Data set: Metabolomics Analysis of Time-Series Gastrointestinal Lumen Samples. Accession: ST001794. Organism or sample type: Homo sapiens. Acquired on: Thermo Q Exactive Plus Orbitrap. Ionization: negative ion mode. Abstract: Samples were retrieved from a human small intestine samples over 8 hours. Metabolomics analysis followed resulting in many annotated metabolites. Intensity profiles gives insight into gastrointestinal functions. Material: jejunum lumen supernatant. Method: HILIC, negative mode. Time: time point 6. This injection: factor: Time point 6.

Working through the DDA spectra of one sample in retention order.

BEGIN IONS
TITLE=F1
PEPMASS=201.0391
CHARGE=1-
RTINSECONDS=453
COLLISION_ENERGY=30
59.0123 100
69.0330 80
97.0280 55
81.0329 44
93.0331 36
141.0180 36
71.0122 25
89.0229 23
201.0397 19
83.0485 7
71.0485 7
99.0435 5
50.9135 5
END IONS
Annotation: Best ion formula, uncertain: C8H9O6-.
Assigned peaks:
  59.0123 = C2H3O2-
  69.0330 = C4H5O-
  71.0122 = C3H3O2-
  71.0485 = C4H7O-
  81.0329 = C5H5O-
  83.0485 = C5H7O-
  89.0229 = C3H5O3-
  93.0331 = C6H5O-
  97.0280 = C5H5O2-
  99.0435 = C5H7O2-
  141.0180 = C6H5O4- (C2H4O2 lost)
  201.0397 = C8H9O6- (precursor)

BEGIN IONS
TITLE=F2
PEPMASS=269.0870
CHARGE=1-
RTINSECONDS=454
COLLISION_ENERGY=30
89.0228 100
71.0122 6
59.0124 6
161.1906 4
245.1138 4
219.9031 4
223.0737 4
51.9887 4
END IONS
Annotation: Composition C9H17O9-; not identified further.
Assigned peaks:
  59.0124 = C2H3O2-
  71.0122 = C3H3O2-
  89.0228 = C3H5O3-

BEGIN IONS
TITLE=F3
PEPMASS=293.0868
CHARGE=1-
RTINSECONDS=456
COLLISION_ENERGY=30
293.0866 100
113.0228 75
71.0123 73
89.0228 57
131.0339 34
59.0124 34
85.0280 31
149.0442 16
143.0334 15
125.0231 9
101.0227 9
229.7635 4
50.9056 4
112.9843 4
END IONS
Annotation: Composition C11H17O9-; not identified further.
Assigned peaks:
  59.0124 = C2H3O2-
  71.0123 = C3H3O2-
  85.0280 = C4H5O2-
  89.0228 = C3H5O3-
  101.0227 = C4H5O3-
  113.0228 = C5H5O3-
  125.0231 = C6H5O3-
  131.0339 = C5H7O4-
  143.0334 = C6H7O4-
  149.0442 = C5H9O5-
  293.0866 = C11H17O9- (precursor)

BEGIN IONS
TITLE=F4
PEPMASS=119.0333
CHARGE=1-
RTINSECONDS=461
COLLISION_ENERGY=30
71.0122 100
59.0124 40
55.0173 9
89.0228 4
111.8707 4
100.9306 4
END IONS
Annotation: Composition C4H7O4-; not identified further.
Assigned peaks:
  55.0173 = C3H3O- (CH2O2 + H2O lost)
  59.0124 = C2H3O2- (C2H4O2 lost)
  71.0122 = C3H3O2- (CH4O2 lost)

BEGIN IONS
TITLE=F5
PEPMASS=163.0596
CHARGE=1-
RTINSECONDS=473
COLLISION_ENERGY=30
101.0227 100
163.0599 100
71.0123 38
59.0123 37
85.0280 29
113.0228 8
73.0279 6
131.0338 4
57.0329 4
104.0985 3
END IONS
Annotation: Composition C6H11O5-; not identified further.
Assigned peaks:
  59.0123 = C2H3O2-
  71.0123 = C3H3O2- (C3H8O3 lost)
  73.0279 = C3H5O2- (C3H6O3 lost)
  85.0280 = C4H5O2- (C2H6O3 lost)
  101.0227 = C4H5O3- (C2H6O2 lost)
  113.0228 = C5H5O3- (CH6O2 lost)
  131.0338 = C5H7O4- (CH4O lost)
  163.0599 = C6H11O5- (precursor)
